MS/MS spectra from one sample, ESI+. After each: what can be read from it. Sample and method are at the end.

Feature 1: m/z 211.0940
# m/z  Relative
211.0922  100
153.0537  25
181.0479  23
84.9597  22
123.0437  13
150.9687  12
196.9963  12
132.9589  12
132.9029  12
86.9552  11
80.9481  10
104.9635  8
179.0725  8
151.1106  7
No annotation. Retention time: 10.0 min.

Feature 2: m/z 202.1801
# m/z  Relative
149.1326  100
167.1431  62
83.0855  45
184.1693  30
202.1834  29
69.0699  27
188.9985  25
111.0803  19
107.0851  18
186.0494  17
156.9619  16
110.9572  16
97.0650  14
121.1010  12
The ion is C11H24NO2+. Estimated probability 1.00. Retention time: 10.0 min.
Peak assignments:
184.1693 C11H22NO+ (loss of H2O)
167.1431 C11H19O+ (loss of H2O + NH3)
149.1326 C11H17+ (loss of 2 H2O + NH3)
121.1010 C9H13+ (loss of C2H11NO2)
111.0803 C7H11O+ (loss of C4H13NO)
107.0851 C8H11+ (loss of C3H13NO2)
97.0650 C6H9O+ (loss of C5H15NO)
83.0855 C6H11+ (loss of C5H13NO2)
69.0699 C5H9+ (loss of C6H15NO2)

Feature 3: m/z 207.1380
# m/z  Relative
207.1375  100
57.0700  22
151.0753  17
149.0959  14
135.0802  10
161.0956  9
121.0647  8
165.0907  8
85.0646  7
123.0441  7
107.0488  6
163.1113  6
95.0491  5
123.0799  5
The ion is C13H19O2+. Estimated probability 1.00. Retention time: 10.5 min.
Peak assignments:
207.1375 C13H19O2+ (precursor)
165.0907 C10H13O2+ (loss of C3H6)
163.1113 C11H15O+ (loss of C2H4O)
161.0956 C11H13O+ (loss of C2H6O)
151.0753 C9H11O2+ (loss of C4H8)
149.0959 C10H13O+ (loss of C3H6O)
135.0802 C9H11O+ (loss of C4H8O)
123.0799 C8H11O+ (loss of C5H8O)
123.0441 C7H7O2+ (loss of C6H12)
121.0647 C8H9O+ (loss of C5H10O)
107.0488 C7H7O+ (loss of C6H12O)
95.0491 C6H7O+ (loss of C7H12O)
85.0646 C5H9O+ (loss of C8H10O)
57.0700 C4H9+ (loss of C9H10O2)

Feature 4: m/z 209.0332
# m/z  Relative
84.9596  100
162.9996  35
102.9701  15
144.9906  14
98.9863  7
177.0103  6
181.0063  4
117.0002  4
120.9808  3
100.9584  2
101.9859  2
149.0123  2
Not annotated. Retention time: 10.6 min.

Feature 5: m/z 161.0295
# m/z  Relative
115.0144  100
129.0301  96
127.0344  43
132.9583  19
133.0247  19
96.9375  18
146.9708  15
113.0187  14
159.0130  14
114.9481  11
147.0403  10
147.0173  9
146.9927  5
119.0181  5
No confident match or formula. Retention time: 10.8 min.

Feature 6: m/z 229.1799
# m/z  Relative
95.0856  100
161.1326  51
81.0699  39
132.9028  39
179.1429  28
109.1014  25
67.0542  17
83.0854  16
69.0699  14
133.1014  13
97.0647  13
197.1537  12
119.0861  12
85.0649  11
C13H25O3+; most likely C13H24O3 as [M+H]+. No structure assigned. Estimated probability 0.92. Retention time: 10.9 min.
Peak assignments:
197.1537 C12H21O2+ (loss of CH4O)
179.1429 C12H19O+ (loss of CH6O2)
161.1326 C12H17+ (loss of CH8O3)
133.1014 C10H13+ (loss of C3H12O3)
119.0861 C9H11+ (loss of C4H14O3)
109.1014 C8H13+ (loss of C5H12O3)
97.0647 C6H9O+ (loss of C7H16O2)
95.0856 C7H11+ (loss of C6H14O3)
85.0649 C5H9O+ (loss of C8H16O2)
83.0854 C6H11+ (loss of C7H14O3)
81.0699 C6H9+ (loss of C7H16O3)
69.0699 C5H9+ (loss of C8H16O3)
67.0542 C5H7+ (loss of C8H18O3)

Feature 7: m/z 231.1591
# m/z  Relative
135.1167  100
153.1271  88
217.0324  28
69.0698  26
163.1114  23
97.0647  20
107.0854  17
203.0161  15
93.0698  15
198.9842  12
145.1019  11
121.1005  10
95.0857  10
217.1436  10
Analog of 10-Methoxy-10-oxodecanoic acid (COC(=O)CCCCCCCCC(=O)O); mass difference +14.0157, +CH2. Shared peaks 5, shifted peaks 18. Likely C12H22O4, observed as [M+H]+. The scaffold is a hypothesis. Retention time: 11.2 min.
Peak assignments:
217.1436 C11H21O4+ (loss of CH2)
163.1114 C11H15O+ (loss of CH8O3)
153.1271 C10H17O+ (loss of C2H6O3)
145.1019 C11H13+ (loss of CH10O4)
135.1167 C10H15+ (loss of C2H8O4)
121.1005 C9H13+ (loss of C3H10O4)
107.0854 C8H11+ (loss of C4H12O4)
97.0647 C6H9O+ (loss of C6H14O3)
95.0857 C7H11+ (loss of C5H12O4)
93.0698 C7H9+ (loss of C5H14O4)
69.0698 C5H9+ (loss of C7H14O4)

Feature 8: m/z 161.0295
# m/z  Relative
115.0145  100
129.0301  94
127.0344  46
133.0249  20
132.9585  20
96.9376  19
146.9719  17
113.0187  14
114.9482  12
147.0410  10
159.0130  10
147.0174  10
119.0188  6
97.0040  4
No annotation. Retention time: 11.4 min.

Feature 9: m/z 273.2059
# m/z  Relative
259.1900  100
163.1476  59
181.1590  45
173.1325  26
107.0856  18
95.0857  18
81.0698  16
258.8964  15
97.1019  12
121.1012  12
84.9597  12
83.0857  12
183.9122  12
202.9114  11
C15H29O4+; most likely C15H28O4 as [M+H]+. No structure assigned. Class: Fatty Acyls. Estimated probability 0.96. Retention time: 11.7 min.
Ranked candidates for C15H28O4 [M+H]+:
Dimethyl brassylate, COC(=O)CCCCCCCCCCCC(=O)OC, p=0.15
something else, p=0.85
Peak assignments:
259.1900 C14H27O4+ (loss of CH2)
181.1590 C12H21O+ (loss of C3H8O3)
173.1325 C13H17+ (loss of C2H12O4)
163.1476 C12H19+ (loss of C3H10O4)
121.1012 C9H13+ (loss of C6H16O4)
107.0856 C8H11+ (loss of C7H18O4)
97.1019 C7H13+ (loss of C8H16O4)
95.0857 C7H11+ (loss of C8H18O4)
83.0857 C6H11+ (loss of C9H18O4)
81.0698 C6H9+ (loss of C9H20O4)

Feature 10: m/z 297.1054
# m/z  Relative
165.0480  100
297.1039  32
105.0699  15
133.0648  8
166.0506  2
Tentative composition C17H17N2OS+. Estimated probability 0.89. Retention time: 11.7 min.
Peak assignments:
297.1039 C17H17N2OS+ (precursor)
165.0480 C8H9N2S+ (loss of C9H8O)
133.0648 C9H9O+ (loss of C8H8N2S)
105.0699 C8H9+ (loss of C9H8N2OS)

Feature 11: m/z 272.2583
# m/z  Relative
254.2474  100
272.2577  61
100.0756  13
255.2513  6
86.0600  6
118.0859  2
C16H34NO2+; most likely C16H33NO2 as [M+H]+. No structure assigned. Estimated probability 0.81. Retention time: 12.3 min.
Ranked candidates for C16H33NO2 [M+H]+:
CCCCCCCCCCCCN1CCOC(O)C1 (in silico), p=0.11
something else, p=0.89
Peak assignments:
272.2577 C16H34NO2+ (precursor)
254.2474 C16H32NO+ (loss of H2O)
100.0756 C5H10NO+ (loss of C11H24O)
86.0600 C4H8NO+ (loss of C12H26O)

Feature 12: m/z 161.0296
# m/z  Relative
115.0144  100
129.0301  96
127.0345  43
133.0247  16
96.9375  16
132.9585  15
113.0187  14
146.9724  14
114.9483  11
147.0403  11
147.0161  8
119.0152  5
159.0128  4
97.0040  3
No annotation. Retention time: 12.5 min.

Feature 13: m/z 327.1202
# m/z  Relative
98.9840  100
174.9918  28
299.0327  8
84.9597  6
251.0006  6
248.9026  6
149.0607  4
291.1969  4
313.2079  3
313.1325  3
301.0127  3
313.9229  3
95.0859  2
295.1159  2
The ion is C14H24KO6+. This ion alone may not settle the call. Estimated probability 0.93. Retention time: 12.9 min.
Peak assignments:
98.9840 C2H4KO2+

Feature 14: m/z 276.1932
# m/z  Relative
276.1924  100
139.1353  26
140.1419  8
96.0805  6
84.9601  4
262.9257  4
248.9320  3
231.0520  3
The ion is C15H27NNaO2+. This ion alone may not settle the call. Estimated probability 0.98. Retention time: 12.9 min.
Peak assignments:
276.1924 C15H27NNaO2+ (precursor)
96.0805 C6H10N+ (loss of C9H17NaO2)

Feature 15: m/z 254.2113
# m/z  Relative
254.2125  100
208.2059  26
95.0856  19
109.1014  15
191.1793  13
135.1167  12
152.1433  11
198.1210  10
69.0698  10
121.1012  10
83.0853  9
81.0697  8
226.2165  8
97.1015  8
The ion is C15H28NO2+. Estimated probability 0.99. Retention time: 13.1 min.
Peak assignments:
254.2125 C15H28NO2+ (precursor)
226.2165 C14H28NO+ (loss of CO)
208.2059 C14H26N+ (loss of CH2O2)
191.1793 C14H23+ (loss of CH5NO2)
152.1433 C10H18N+ (loss of C5H10O2)
135.1167 C10H15+ (loss of C5H13NO2)
121.1012 C9H13+ (loss of C6H15NO2)
109.1014 C8H13+ (loss of C7H15NO2)
97.1015 C7H13+ (loss of C8H15NO2)
95.0856 C7H11+ (loss of C8H17NO2)
83.0853 C6H11+ (loss of C9H17NO2)
81.0697 C6H9+ (loss of C9H19NO2)
69.0698 C5H9+ (loss of C10H19NO2)

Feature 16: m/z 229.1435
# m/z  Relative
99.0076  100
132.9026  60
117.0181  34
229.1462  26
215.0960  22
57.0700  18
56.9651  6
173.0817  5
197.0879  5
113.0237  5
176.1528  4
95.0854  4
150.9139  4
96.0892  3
C12H21O4+; most likely C12H20O4 as [M+H]+. No structure assigned. Class: Fatty Acyls. Estimated probability 0.99. Retention time: 13.2 min.
Ranked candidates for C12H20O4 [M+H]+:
Dibutyl maleate, CCCCOC(=O)C=CC(=O)OCCCC, p=0.26
bis(2-methylpropyl) (E)-but-2-enedioate, CC(C)COC(=O)C=CC(=O)OCC(C)C, p=0.16
bis(2-methylpropyl) 2-methylidenepropanedioate, C=C(C(=O)OCC(C)C)C(=O)OCC(C)C, p=0.06
something else, p=0.52
Peak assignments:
117.0181 C4H5O4+ (loss of C8H16)
113.0237 C5H5O3+ (loss of C7H16O)
99.0076 C4H3O3+ (loss of C8H18O)
95.0854 C7H11+ (loss of C5H10O4)
57.0700 C4H9+ (loss of C8H12O4)

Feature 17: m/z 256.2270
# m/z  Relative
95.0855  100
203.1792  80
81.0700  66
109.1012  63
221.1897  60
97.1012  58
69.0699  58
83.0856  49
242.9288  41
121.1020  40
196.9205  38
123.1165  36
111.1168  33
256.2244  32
The ion is C15H30NO2+. Estimated probability 0.99. Retention time: 13.2 min.
Peak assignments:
256.2244 C15H30NO2+ (precursor)
221.1897 C15H25O+ (loss of H2O + NH3)
203.1792 C15H23+ (loss of 2 H2O + NH3)
123.1165 C9H15+ (loss of C6H15NO2)
121.1020 C9H13+ (loss of C6H17NO2)
111.1168 C8H15+ (loss of C7H15NO2)
109.1012 C8H13+ (loss of C7H17NO2)
97.1012 C7H13+ (loss of C8H17NO2)
95.0855 C7H11+ (loss of C8H19NO2)
83.0856 C6H11+ (loss of C9H19NO2)
81.0700 C6H9+ (loss of C9H21NO2)
69.0699 C5H9+ (loss of C10H21NO2)

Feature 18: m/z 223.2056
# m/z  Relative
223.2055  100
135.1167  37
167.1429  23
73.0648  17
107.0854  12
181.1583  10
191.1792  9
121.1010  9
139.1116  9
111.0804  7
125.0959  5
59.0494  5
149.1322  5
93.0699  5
The ion is C15H27O+. Estimated probability 1.00. Retention time: 13.3 min.
Peak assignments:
223.2055 C15H27O+ (precursor)
191.1792 C14H23+ (loss of CH4O)
181.1583 C12H21O+ (loss of C3H6)
167.1429 C11H19O+ (loss of C4H8)
149.1322 C11H17+ (loss of C4H10O)
139.1116 C9H15O+ (loss of C6H12)
135.1167 C10H15+ (loss of C5H12O)
125.0959 C8H13O+ (loss of C7H14)
121.1010 C9H13+ (loss of C6H14O)
111.0804 C7H11O+ (loss of C8H16)
107.0854 C8H11+ (loss of C7H16O)
93.0699 C7H9+ (loss of C8H18O)
73.0648 C4H9O+ (loss of C11H18)
59.0494 C3H7O+ (loss of C12H20)

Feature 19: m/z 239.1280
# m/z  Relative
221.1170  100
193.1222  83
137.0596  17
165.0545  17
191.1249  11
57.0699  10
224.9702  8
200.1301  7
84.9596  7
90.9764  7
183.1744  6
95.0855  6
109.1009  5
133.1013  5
C13H19O4+; most likely C13H18O4 as [M+H]+. No structure assigned. Estimated probability 0.94. Retention time: 13.4 min.
Peak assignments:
221.1170 C13H17O3+ (loss of H2O)
193.1222 C12H17O2+ (loss of CH2O2)
165.0545 C9H9O3+ (loss of C4H10O)
137.0596 C8H9O2+ (loss of C5H10O2)
133.1013 C10H13+ (loss of C3H6O4)
109.1009 C8H13+ (loss of C5H6O4)
95.0855 C7H11+ (loss of C6H8O4)
57.0699 C4H9+ (loss of C9H10O4)

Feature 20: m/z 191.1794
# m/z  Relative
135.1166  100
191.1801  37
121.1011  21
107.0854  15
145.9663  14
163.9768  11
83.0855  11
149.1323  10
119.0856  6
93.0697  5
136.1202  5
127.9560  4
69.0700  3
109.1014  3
The ion is C14H23+. Estimated probability 1.00. Retention time: 13.5 min.
Ranked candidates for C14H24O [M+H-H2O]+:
CC(C)=CC1(O)C2(C)CCC(C2)C1(C)C, p=0.04
2-methyl-4-(2,6,6-trimethylcyclohexen-1-yl)but-3-en-2-ol, CC1=C(C=CC(C)(C)O)C(C)(C)CCC1, p=0.04
1,2,3,3,5,6-hexamethylbicyclo[2.2.2]oct-5-en-2-ol, CC1=C(C)C2(C)CCC1C(C)(C)C2(C)O, p=0.03
something else, p=0.89
Peak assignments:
191.1801 C14H23+ (precursor)
149.1323 C11H17+ (loss of C3H6)
135.1166 C10H15+ (loss of C4H8)
121.1011 C9H13+ (loss of C5H10)
119.0856 C9H11+ (loss of C5H12)
107.0854 C8H11+ (loss of C6H12)
93.0697 C7H9+ (loss of C7H14)
83.0855 C6H11+ (loss of C8H12)

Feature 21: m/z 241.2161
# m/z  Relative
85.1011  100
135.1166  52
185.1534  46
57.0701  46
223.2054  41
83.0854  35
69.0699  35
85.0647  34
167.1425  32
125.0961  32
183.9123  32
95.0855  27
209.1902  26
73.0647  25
C15H29O2+; most likely C15H28O2 as [M+H]+. No structure assigned. Estimated probability 0.91. Retention time: 13.5 min.
Peak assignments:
223.2054 C15H27O+ (loss of H2O)
209.1902 C14H25O+ (loss of CH4O)
185.1534 C11H21O2+ (loss of C4H8)
167.1425 C11H19O+ (loss of C4H10O)
125.0961 C8H13O+ (loss of C7H16O)
95.0855 C7H11+ (loss of C8H18O2)
85.1011 C6H13+ (loss of C9H16O2)
85.0647 C5H9O+ (loss of C10H20O)
83.0854 C6H11+ (loss of C9H18O2)
73.0647 C4H9O+ (loss of C11H20O)
69.0699 C5H9+ (loss of C10H20O2)
57.0701 C4H9+ (loss of C11H20O2)

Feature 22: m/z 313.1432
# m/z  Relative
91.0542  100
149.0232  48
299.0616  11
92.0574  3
[M+H]+ of C19H20O4: Benzyl butyl phthalate, CCCCOC(=O)c1ccccc1C(=O)OCc1ccccc1, or an isomer much like it. Class: Benzene and substituted derivatives. Estimated probability 0.93. Retention time: 14.3 min.
Ranked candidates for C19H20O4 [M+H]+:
Benzyl butyl phthalate, CCCCOC(=O)c1ccccc1C(=O)OCc1ccccc1, p=0.93
something else, p=0.07
Peak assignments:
149.0232 C8H5O3+ (loss of C11H16O)
91.0542 C7H7+

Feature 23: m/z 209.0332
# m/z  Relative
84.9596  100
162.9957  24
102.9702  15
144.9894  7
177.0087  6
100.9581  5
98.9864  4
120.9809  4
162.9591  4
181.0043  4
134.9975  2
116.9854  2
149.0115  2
Not annotated. Retention time: 14.4 min.

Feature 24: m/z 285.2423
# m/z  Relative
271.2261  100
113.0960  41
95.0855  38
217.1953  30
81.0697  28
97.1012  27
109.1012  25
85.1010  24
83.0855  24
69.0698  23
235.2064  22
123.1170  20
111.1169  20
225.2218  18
C17H33O3+; most likely C17H32O3 as [M+H]+. No structure assigned. Estimated probability 0.90. Retention time: 14.5 min.
Ranked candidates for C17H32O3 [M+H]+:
methyl 12-oxohexadecanoate, CCCCC(=O)CCCCCCCCCCC(=O)OC, p=0.10
methyl 11-oxohexadecanoate, CCCCCC(=O)CCCCCCCCCC(=O)OC, p=0.03
something else, p=0.87
Peak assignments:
271.2261 C16H31O3+ (loss of CH2)
225.2218 C15H29O+ (loss of C2H4O2)
217.1953 C16H25+ (loss of CH8O3)
123.1170 C9H15+ (loss of C8H18O3)
113.0960 C7H13O+ (loss of C10H20O2)
111.1169 C8H15+ (loss of C9H18O3)
109.1012 C8H13+ (loss of C9H20O3)
97.1012 C7H13+ (loss of C10H20O3)
95.0855 C7H11+ (loss of C10H22O3)
85.1010 C6H13+
83.0855 C6H11+
81.0697 C6H9+
69.0698 C5H9+

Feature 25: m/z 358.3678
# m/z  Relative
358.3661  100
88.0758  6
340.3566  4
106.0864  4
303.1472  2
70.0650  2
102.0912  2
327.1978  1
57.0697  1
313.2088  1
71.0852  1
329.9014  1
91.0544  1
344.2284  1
The ion is C22H48NO2+. Estimated probability 1.00. Retention time: 14.8 min.
Peak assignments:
358.3661 C22H48NO2+ (precursor)
340.3566 C22H46NO+ (loss of H2O)
71.0852 C5H11+
57.0697 C4H9+

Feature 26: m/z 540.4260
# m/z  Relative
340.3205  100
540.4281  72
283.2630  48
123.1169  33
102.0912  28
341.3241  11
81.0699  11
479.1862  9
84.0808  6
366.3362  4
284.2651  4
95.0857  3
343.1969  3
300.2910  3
C31H58NO6+; most likely C31H57NO6 as [M+H]+. No structure assigned. Class: Fatty Acyls. Estimated probability 0.95. Retention time: 15.3 min.
Ranked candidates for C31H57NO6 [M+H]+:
CCCCCCCCCCCCCCCC(=O)OCCN1C(C)(C)CC(OC(=O)CCC(=O)O)CC1(C)C (in silico), p=0.23
something else, p=0.77
Peak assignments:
540.4281 C31H58NO6+ (precursor)
366.3362 C23H44NO2+ (loss of C8H14O4)
340.3205 C21H42NO2+
283.2630 C18H35O2+
123.1169 C9H15+
102.0912 C5H12NO+
84.0808 C5H10N+
81.0699 C6H9+

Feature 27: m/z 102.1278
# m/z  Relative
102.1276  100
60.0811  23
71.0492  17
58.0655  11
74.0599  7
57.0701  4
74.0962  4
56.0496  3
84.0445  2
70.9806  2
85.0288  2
The ion is C6H16N+. Class: Organonitrogen compounds. Estimated probability 1.00. Retention time: 15.4 min.
Peak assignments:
102.1276 C6H16N+ (precursor)
74.0962 C4H12N+ (loss of C2H4)
60.0811 C3H10N+ (loss of C3H6)
58.0655 C3H8N+ (loss of C3H8)
57.0701 C4H9+ (loss of C2H7N)

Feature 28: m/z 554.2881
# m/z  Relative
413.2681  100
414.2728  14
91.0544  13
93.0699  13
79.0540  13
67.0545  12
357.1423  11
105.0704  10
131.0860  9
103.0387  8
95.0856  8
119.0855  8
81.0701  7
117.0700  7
Formula C28H44NO8P ([M+H]+), rings plus double bonds: 8. No structure assigned. Retention time: 15.5 min.
Peak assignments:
413.2681 C26H37O4+ (loss of C2H8NO4P)
131.0860 C10H11+
119.0855 C9H11+
117.0700 C9H9+
105.0704 C8H9+
103.0387 C4H7O3+
95.0856 C7H11+
93.0699 C7H9+
91.0544 C7H7+
81.0701 C6H9+
79.0540 C6H7+
67.0545 C5H7+

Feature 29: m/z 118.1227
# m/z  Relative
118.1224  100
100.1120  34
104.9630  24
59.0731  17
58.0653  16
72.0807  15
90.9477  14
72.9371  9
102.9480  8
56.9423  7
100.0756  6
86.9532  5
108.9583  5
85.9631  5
The ion is C6H16NO+. Class: Organonitrogen compounds. Estimated probability 1.00. Retention time: 15.6 min.
Ranked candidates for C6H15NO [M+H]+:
N,N-Diethylethanolamine, CCN(CC)CCO, p=0.38
something else, p=0.62
Peak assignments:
118.1224 C6H16NO+ (precursor)
100.1120 C6H14N+ (loss of H2O)
72.0807 C4H10N+ (loss of C2H6O)
58.0653 C3H8N+ (loss of C3H8O)

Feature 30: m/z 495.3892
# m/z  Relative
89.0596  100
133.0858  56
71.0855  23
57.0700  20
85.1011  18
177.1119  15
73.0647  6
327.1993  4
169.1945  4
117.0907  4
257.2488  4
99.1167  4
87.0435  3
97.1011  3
The ion is C26H55O8+. Class: Organooxygen compounds. Estimated probability 0.99. Retention time: 15.8 min.
Peak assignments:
177.1119 C8H17O4+
133.0858 C6H13O3+
89.0596 C4H9O2+
85.1011 C6H13+
73.0647 C4H9O+
71.0855 C5H11+
57.0700 C4H9+

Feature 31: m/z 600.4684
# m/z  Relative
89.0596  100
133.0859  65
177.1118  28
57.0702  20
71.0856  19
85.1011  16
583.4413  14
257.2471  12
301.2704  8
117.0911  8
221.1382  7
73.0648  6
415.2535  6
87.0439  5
Neutral formula C30H62O10 ([M+NH4]+); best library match Polidocanol, SMILES CCCCCCCCCCCCOCCOCCOCCOCCOCCOCCOCCOCCOCCO. Chain isomers are possible. Belongs to Organic oxygen compounds > Organooxygen compounds. Retention time: 15.8 min.
Peak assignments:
583.4413 C30H63O10+ (loss of NH3)
415.2535 C18H39O10+ (loss of C12H27N)
257.2471 C16H33O2+
221.1382 C10H21O5+
177.1118 C8H17O4+
133.0859 C6H13O3+
117.0911 C6H13O2+
89.0596 C4H9O2+
87.0439 C4H7O2+
85.1011 C6H13+
73.0648 C4H9O+
71.0856 C5H11+
57.0702 C4H9+

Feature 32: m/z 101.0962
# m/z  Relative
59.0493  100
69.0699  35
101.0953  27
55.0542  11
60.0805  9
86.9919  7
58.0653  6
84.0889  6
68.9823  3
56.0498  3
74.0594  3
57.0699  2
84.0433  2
The ion is C6H13O+. Class: Organooxygen compounds. Estimated probability 1.00. Retention time: 15.9 min.
Peak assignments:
101.0953 C6H13O+ (precursor)
69.0699 C5H9+ (loss of CH4O)
59.0493 C3H7O+ (loss of C3H6)
55.0542 C4H7+ (loss of C2H6O)

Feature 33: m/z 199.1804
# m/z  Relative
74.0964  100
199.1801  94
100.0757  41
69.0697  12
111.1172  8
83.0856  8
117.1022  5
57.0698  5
C11H23N2O+; most likely C11H22N2O as [M+H]+. No structure assigned. Class: Organic carbonic acids and derivatives. Estimated probability 0.95. Retention time: 16.0 min.
Ranked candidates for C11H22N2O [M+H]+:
3-cyclohexyl-1,1-diethylurea, CCN(CC)C(=O)NC1CCCCC1, p=0.20
something else, p=0.80
Peak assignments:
199.1801 C11H23N2O+ (precursor)
117.1022 C5H13N2O+ (loss of C6H10)
111.1172 C8H15+ (loss of C3H8N2O)
100.0757 C5H10NO+ (loss of C6H13N)
83.0856 C6H11+ (loss of C5H12N2O)
74.0964 C4H12N+ (loss of C7H11NO)
69.0697 C5H9+ (loss of C6H14N2O)
57.0698 C4H9+ (loss of C7H14N2O)

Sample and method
Organism or sample type: Mus musculus
Instrument: Q Exactive HF
Sample: material: pancreatic islets
Project: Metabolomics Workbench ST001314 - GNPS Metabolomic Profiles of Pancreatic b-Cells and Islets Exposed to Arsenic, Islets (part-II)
